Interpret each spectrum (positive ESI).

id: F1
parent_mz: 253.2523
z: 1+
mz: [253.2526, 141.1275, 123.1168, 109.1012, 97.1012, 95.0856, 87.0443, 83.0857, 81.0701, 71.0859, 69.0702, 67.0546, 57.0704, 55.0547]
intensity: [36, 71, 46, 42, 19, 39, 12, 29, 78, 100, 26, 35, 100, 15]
label: ["C17H33O+ (precursor)", "C9H17O+ loss of C8H16", "C9H15+ loss of C8H18O", "C8H13+ loss of C9H20O", "C7H13+ loss of C10H20O", "C7H11+ loss of C10H22O", null, "C6H11+ loss of C11H22O", "C6H9+ loss of C11H24O", "C5H11+ loss of C12H22O", "C5H9+ loss of C12H24O", "C5H7+ loss of C12H26O", "C4H9+ loss of C13H24O", "C4H7+ loss of C13H26O"]
Call: The ion is C17H33O+. Class: Fatty Acyls. Eluted at 296 s.

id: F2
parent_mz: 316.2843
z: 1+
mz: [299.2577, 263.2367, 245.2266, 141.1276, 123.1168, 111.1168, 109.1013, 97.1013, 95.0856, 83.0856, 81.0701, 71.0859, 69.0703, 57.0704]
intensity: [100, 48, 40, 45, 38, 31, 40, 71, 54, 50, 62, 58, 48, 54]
label: ["C18H35O3+ loss of NH3", "C18H31O+ loss of 2 H2O + NH3", "C18H29+ loss of H9NO3", null, "C9H15+ loss of C9H23NO3", "C8H15+", "C8H13+", "C7H13+", "C7H11+", "C6H11+", "C6H9+", "C5H11+", "C5H9+", "C4H9+"]
Call: Level 3: related to the [M+NH4]+ ion of Neodihydroprotolichesterinic acid, CC1C(=O)OC(CCCCCCCCCC(C)(C)C)C1C(=O)O, with -CO (-27.9949 Da). Likely C18H34O3, observed as [M+NH4]+. Treat the relationship as a lead only. Eluted at 296 s.

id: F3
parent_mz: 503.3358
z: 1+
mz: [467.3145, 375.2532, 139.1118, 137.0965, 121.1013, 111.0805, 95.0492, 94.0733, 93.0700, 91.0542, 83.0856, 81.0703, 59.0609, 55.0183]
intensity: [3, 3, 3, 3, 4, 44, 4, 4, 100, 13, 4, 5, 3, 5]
label: [null, null, null, null, null, "C7H11O+", "C6H7O+", null, "C7H9+", "C7H7+", "C6H11+", "C6H9+", null, "C3H3O+"]
Call: The ion is C30H47O6+. Eluted at 297 s.

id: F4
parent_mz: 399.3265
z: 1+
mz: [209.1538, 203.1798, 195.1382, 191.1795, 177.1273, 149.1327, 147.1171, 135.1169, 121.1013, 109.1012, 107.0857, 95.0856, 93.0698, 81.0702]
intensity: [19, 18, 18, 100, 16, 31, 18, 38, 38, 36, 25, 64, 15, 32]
label: ["C13H21O2+ loss of C14H22", "C15H23+ loss of C12H20O2", "C12H19O2+", "C14H23+", "C12H17O+", "C11H17+", "C11H15+", "C10H15+", "C9H13+", "C8H13+", "C8H11+", "C7H11+", "C7H9+", "C6H9+"]
Call: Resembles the [M+H-2H2O]+ spectrum of Obeticholic acid (CCC1C(O)C2C3CCC(C(C)CCC(=O)O)C3(C)CCC2C2(C)CCC(O)CC12, m/z 385.3101); the precursor differs by +CH2. Ion formula C27H43O2+. Most simply one more CH2 (methylated form or homolog), position undetermined. The link is tentative. Eluted at 299 s.

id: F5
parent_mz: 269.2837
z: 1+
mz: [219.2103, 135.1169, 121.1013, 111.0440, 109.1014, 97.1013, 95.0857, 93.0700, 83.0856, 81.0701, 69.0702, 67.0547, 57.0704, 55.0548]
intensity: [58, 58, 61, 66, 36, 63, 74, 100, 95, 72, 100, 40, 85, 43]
label: [null, null, null, null, "C8H13+ loss of C10H24O", "C7H13+ loss of C11H24O", "C7H11+ loss of C11H26O", null, "C6H11+ loss of C12H26O", "C6H9+ loss of C12H28O", "C5H9+", "C5H7+", "C4H9+", "C4H7+"]
Call: The ion is C18H37O+. Eluted at 301 s.

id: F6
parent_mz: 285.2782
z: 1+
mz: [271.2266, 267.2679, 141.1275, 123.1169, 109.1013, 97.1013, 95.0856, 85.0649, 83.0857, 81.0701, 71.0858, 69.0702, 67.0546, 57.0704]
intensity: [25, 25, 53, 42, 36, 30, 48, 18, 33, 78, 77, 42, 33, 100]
label: [null, "C18H35O+ loss of H2O", "C9H17O+ loss of C9H20O", "C9H15+ loss of C9H22O2", "C8H13+ loss of C10H24O2", "C7H13+ loss of C11H24O2", "C7H11+ loss of C11H26O2", "C5H9O+", "C6H11+", "C6H9+", "C5H11+", "C5H9+", "C5H7+", "C4H9+"]
Call: Likely formula C18H36O2 ([M+H]+, ion C18H37O2+). Eluted at 306 s.

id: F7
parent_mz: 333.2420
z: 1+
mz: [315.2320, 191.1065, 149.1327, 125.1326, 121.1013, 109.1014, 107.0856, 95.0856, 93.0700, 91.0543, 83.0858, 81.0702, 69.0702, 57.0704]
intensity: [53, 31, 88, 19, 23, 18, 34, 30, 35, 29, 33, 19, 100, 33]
label: ["C21H31O2+ loss of H2O", "C12H15O2+ loss of C9H18O", "C11H17+ loss of C10H16O3", null, "C9H13+", "C8H13+", "C8H11+", "C7H11+", "C7H9+", "C7H7+", "C6H11+", "C6H9+", "C5H9+", "C4H9+"]
Call: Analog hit: FA 20:3 | [M+H-H2O]+ | delta +43.9898 | +CO2. That gives C21H33O3+. The formula is firmer than the structure. Eluted at 306 s.

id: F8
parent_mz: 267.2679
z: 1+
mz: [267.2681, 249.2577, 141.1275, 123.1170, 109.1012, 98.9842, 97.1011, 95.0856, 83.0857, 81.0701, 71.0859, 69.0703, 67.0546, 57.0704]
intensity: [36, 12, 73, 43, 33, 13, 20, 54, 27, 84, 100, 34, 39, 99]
label: ["C18H35O+ (precursor)", "C18H33+ loss of H2O", "C9H17O+ loss of C9H18", "C9H15+ loss of C9H20O", "C8H13+ loss of C10H22O", null, "C7H13+ loss of C11H22O", "C7H11+ loss of C11H24O", "C6H11+ loss of C12H24O", "C6H9+ loss of C12H26O", "C5H11+ loss of C13H24O", "C5H9+ loss of C13H26O", "C5H7+", "C4H9+"]
Call: The ion is C18H35O+. Class: Fatty Acyls. Possibly an in-source product of F6. Eluted at 307 s.

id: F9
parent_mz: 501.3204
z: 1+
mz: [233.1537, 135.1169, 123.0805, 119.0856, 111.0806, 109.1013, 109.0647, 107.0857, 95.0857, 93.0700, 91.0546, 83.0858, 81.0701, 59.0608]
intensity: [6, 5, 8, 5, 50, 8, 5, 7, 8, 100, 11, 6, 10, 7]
label: ["C15H21O2+", "C10H15+", "C8H11O+", "C9H11+", "C7H11O+", "C8H13+", "C7H9O+", "C8H11+", "C7H11+", "C7H9+", "C7H7+", "C6H11+", "C6H9+", null]
Call: The ion is C30H45O6+. Eluted at 307 s.

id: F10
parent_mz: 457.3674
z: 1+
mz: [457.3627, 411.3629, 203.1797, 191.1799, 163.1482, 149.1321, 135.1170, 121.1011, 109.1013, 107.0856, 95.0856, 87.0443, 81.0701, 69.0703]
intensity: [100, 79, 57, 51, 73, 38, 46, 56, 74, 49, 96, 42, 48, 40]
label: ["C30H49O3+ (precursor)", "C29H47O+ loss of CH2O2", "C15H23+", "C14H23+", "C12H19+", "C11H17+", "C10H15+", "C9H13+", "C8H13+", "C8H11+", "C7H11+", null, "C6H9+", "C5H9+"]
Call: C30H48O3, [M+H]+: Ursolic acid or an isomer (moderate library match). CC1CCC2(C(=O)O)CCC3(C)C(=CCC4C5(C)CCC(O)C(C)(C)C5CCC43C)C2C1C The spectrum does not separate it from Oleanolic acid (CC1(C)CCC2(C(=O)O)CCC3(C)C(=CCC4C5(C)CCC(O)C(C)(C)C5CCC43C)C2C1). Class: Prenol lipids. Eluted at 316 s.

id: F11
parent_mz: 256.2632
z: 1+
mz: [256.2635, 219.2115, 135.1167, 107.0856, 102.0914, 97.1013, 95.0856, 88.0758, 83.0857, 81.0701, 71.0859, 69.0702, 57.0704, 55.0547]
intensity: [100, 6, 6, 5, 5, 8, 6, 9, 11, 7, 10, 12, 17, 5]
label: ["C16H34NO+ (precursor)", null, "C10H15+ loss of C6H19NO", "C8H11+ loss of C8H23NO", "C5H12NO+ loss of C11H22", "C7H13+ loss of C9H21NO", "C7H11+ loss of C9H23NO", "C4H10NO+ loss of C12H24", "C6H11+ loss of C10H23NO", "C6H9+ loss of C10H25NO", "C5H11+ loss of C11H23NO", "C5H9+ loss of C11H25NO", "C4H9+ loss of C12H25NO", "C4H7+"]
Call: Likely formula C16H33NO ([M+H]+, ion C16H34NO+). Eluted at 316 s.
Possible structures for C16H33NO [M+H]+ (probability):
- Palmitamide, CCCCCCCCCCCCCCCC(N)=O 23%
- none of these 77%

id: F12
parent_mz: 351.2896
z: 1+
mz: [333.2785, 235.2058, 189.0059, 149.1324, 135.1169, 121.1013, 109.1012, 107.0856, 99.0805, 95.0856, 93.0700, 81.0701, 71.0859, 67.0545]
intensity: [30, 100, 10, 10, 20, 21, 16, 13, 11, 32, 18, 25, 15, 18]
label: ["C22H37O2+ loss of H2O", "C16H27O+ loss of C6H12O2", null, "C11H17+", "C10H15+", "C9H13+", "C8H13+", "C8H11+", "C6H11O+", "C7H11+", "C7H9+", "C6H9+", "C5H11+", "C5H7+"]
Call: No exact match. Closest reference: FA 18:3;O ([M+H]+ 295.2268), shifted by +56.0626 (+C4H8). Formula C22H38O3, [M+H]+. Probably C4H8 more (longer chain); the site is not known. The scaffold is a hypothesis. Eluted at 317 s.

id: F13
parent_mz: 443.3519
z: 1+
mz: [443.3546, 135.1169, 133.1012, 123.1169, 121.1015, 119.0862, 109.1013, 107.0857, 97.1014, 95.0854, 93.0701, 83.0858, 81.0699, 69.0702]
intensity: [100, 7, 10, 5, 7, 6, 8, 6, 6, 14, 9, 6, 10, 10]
label: ["C29H47O3+ (precursor)", "C10H15+", "C10H13+", "C9H15+", "C9H13+", "C9H11+", "C8H13+", "C8H11+", "C7H13+", "C7H11+", "C7H9+", "C6H11+", "C6H9+", "C5H9+"]
Call: Likely formula C29H46O3 ([M+H]+, ion C29H47O3+). Eluted at 318 s.

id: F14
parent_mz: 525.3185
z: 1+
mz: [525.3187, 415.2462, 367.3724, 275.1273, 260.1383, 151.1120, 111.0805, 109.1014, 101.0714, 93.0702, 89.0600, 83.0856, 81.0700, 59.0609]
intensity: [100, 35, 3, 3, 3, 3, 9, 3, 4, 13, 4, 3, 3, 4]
label: ["C30H46NaO6+ (precursor)", null, null, "C16H19O4+", null, "C10H15O+", "C7H11O+", "C8H13+", null, "C7H9+", null, "C6H11+", "C6H9+", null]
Call: The ion is C30H46NaO6+. Another ion of the same compound would help confirm this. Eluted at 319 s.

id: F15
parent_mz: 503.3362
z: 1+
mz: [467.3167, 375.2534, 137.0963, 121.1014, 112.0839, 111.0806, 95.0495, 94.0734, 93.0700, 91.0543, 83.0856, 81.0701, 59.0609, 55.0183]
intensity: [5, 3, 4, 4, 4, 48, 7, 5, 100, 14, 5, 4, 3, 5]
label: ["C30H43O4+ loss of 2 H2O", null, "C9H13O+", "C9H13+", null, "C7H11O+", "C6H7O+", null, "C7H9+", "C7H7+", "C6H11+", "C6H9+", null, "C3H3O+"]
Call: The ion is C30H47O6+. Eluted at 320 s.

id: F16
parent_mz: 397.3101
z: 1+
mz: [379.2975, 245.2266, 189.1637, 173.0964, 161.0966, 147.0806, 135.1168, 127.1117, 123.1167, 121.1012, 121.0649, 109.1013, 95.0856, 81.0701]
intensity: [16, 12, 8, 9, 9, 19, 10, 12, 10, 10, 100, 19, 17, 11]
label: [null, "C18H29+ loss of C9H12O2", "C14H21+", "C12H13O+", "C11H13O+", "C10H11O+", "C10H15+", "C8H15O+", "C9H15+", "C9H13+", "C8H9O+", "C8H13+", "C7H11+", "C6H9+"]
Call: Likely formula C27H40O2 ([M+H]+, ion C27H41O2+). Class: Steroids and steroid derivatives. Eluted at 320 s.
Possible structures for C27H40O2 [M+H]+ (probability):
- CC(C)C(=O)CCC(C)C1CCC2C3CCC4=CC(=O)C=CC4(C)C3CCC12C (in silico) 11%
- none of these 89%

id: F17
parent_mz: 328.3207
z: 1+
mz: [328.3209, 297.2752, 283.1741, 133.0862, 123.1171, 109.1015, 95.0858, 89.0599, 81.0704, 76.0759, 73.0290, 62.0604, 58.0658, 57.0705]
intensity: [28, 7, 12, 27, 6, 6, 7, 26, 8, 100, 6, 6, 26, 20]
label: ["C20H42NO2+ (precursor)", null, null, null, "C9H15+", "C8H13+", "C7H11+", null, "C6H9+", "C3H10NO+", "C3H5O2+", "C2H8NO+", "C3H8N+", "C4H9+"]
Call: Likely formula C20H41NO2 ([M+H]+, ion C20H42NO2+). Class: Fatty Acyls. Eluted at 328 s.
Possible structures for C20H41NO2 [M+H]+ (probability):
- N-(2-hydroxypropyl)heptadecanamide, CCCCCCCCCCCCCCCCC(=O)NCC(C)O 28%
- CCCCCCCCCCCCCCCCC(=O)N(C)CCO (in silico) 6%
- none of these 66%

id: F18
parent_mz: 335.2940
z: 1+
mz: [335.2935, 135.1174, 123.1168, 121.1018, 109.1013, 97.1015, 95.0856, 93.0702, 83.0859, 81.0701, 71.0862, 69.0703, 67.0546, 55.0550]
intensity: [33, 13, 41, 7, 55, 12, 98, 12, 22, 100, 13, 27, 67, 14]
label: ["C22H39O2+ (precursor)", "C10H15+", "C9H15+", "C9H13+", "C8H13+", "C7H13+", "C7H11+", "C7H9+", "C6H11+", "C6H9+", "C5H11+", "C5H9+", "C5H7+", "C4H7+"]
Call: The ion is C22H39O2+. Class: Fatty Acyls. Eluted at 329 s.

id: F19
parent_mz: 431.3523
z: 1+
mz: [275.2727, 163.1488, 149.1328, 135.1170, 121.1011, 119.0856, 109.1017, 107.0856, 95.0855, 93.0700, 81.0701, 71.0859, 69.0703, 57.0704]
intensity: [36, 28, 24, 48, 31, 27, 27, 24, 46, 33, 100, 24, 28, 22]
label: ["C20H35+ loss of C8H12O3", "C12H19+", "C11H17+", "C10H15+", "C9H13+", "C9H11+", "C8H13+", "C8H11+", "C7H11+", "C7H9+", "C6H9+", "C5H11+", "C5H9+", "C4H9+"]
Call: The ion is C28H47O3+. Eluted at 331 s.

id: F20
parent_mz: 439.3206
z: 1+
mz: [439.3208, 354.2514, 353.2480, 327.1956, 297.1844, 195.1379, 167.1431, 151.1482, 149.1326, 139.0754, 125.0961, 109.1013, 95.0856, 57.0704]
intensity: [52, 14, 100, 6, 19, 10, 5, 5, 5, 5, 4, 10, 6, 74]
label: ["C29H43O3+ (precursor)", null, "C24H33O2+ loss of C5H10O", "C21H27O3+ loss of C8H16", "C20H25O2+ loss of C9H18O", "C12H19O2+", "C11H19O+", "C11H19+", "C11H17+", "C8H11O2+", "C8H13O+", "C8H13+", "C7H11+", "C4H9+"]
Call: The ion is C29H43O3+. Eluted at 332 s.

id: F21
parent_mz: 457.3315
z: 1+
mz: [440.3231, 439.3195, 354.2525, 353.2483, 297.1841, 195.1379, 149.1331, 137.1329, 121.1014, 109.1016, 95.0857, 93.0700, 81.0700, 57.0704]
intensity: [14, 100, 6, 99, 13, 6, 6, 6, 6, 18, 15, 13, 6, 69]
label: [null, "C29H43O3+ loss of H2O", null, "C24H33O2+ loss of C5H12O2", "C20H25O2+ loss of C9H20O2", "C12H19O2+", "C11H17+", "C10H17+", "C9H13+", "C8H13+", "C7H11+", "C7H9+", "C6H9+", "C4H9+"]
Call: The ion is C29H45O4+. Eluted at 333 s.

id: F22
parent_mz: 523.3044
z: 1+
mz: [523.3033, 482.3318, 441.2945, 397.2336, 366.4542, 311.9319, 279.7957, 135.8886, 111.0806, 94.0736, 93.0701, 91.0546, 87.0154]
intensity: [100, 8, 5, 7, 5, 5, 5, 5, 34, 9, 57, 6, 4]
label: ["C30H44NaO6+ (precursor)", null, null, "C23H34NaO4+ loss of C7H10O2", null, null, null, null, "C7H11O+", null, "C7H9+", "C7H7+", null]
Call: The ion is C30H44NaO6+. Another ion of the same compound would help confirm this. Eluted at 333 s.

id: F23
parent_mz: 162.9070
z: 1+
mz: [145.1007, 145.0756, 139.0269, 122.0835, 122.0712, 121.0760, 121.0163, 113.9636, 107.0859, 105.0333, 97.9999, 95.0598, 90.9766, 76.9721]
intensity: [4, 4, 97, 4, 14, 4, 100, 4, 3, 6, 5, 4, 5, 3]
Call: No confident match or formula. Eluted at 333 s.

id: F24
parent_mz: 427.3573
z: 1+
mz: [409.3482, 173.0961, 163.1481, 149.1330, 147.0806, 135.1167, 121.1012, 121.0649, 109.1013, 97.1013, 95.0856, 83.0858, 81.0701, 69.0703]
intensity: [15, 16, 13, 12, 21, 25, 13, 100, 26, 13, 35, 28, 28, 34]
label: ["C29H45O+ loss of H2O", "C12H13O+", "C12H19+", "C11H17+", "C10H11O+", "C10H15+", "C9H13+", "C8H9O+", "C8H13+", "C7H13+", "C7H11+", "C6H11+", "C6H9+", "C5H9+"]
Call: The ion is C29H47O2+. Class: Steroids and steroid derivatives. Eluted at 334 s.

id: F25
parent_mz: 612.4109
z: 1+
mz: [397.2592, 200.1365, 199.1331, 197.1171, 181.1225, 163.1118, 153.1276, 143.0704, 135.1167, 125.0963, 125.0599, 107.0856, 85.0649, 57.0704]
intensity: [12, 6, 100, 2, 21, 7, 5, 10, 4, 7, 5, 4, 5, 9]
label: ["C22H37O6+", null, "C11H19O3+", null, "C11H17O2+", "C11H15O+", "C10H17O+", "C7H11O3+", null, "C8H13O+", "C7H9O2+", null, "C5H9O+", "C4H9+"]
Call: Likely formula C33H54O9 ([M+NH4]+, ion C33H58NO9+). Class: Macrolides and analogues. Eluted at 342 s.
Possible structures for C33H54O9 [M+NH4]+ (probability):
- CCC1CC2CCC(O2)C(C)C(=O)OC(CC)CC2CCC(O2)C(C)C(=O)OC(CC)CC2CCC(O2)C(C)C(=O)O1 (in silico) 16%
- none of these 84%

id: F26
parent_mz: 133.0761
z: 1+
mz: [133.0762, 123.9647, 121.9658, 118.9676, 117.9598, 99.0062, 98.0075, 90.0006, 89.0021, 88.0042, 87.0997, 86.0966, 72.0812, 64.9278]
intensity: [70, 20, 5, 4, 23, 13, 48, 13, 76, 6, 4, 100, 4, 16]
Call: No confident match or formula. Eluted at 364 s.

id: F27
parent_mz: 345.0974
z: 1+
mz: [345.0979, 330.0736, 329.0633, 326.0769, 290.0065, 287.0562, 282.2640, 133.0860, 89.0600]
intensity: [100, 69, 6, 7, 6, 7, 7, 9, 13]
label: ["C18H17O7+ (precursor)", "C17H14O7+•", null, "C18H14O6+•", null, "C15H11O6+ loss of C3H6O", null, null, "C4H9O2+"]
Call: Likely formula C18H16O7 ([M+H]+, ion C18H17O7+). Class: Flavonoids. Eluted at 397 s.
Possible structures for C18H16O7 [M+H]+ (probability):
- Eupatilin, COc1ccc(-c2cc(=O)c3c(O)c(OC)c(O)cc3o2)cc1OC 11%
- Eupatorin, COc1ccc(-c2cc(=O)c3c(O)c(OC)c(OC)cc3o2)cc1O 7%
- Cirsilineol, COc1cc(-c2cc(=O)c3c(O)c(OC)c(OC)cc3o2)ccc1O 6%
- Pachypodol, COc1cc(O)c2c(=O)c(OC)c(-c3ccc(O)c(OC)c3)oc2c1 3%
- none of these 73%

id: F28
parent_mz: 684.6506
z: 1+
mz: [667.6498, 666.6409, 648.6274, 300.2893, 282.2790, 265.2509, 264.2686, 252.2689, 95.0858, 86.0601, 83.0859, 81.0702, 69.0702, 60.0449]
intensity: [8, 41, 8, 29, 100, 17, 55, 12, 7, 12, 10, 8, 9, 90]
label: [null, "C42H84NO4+ loss of H2O", "C42H82NO3+ loss of 2 H2O", "C18H38NO2+", "C18H36NO+", null, "C18H34N+", "C17H34N+", "C7H11+", "C4H8NO+", "C6H11+", "C6H9+", "C5H9+", "C2H6NO+"]
Call: The ion is C42H86NO5+. Class: Sphingolipids. Eluted at 400 s.

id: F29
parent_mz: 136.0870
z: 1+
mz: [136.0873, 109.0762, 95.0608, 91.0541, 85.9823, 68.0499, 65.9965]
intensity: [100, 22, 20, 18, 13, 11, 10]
label: ["C7H10N3+ (precursor)", "C6H9N2+ loss of HCN", "C5H7N2+ loss of C2H3N", null, null, "C4H6N+ loss of C3H4N2", null]
Call: The ion is C7H10N3+. Eluted at 402 s.

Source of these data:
Source given for the study: environmental samples
Acquired on: Q Exactive
Preparation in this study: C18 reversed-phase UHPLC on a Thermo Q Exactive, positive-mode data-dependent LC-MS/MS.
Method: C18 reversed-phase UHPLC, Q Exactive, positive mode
Data set: EMP 500 Metabolomics
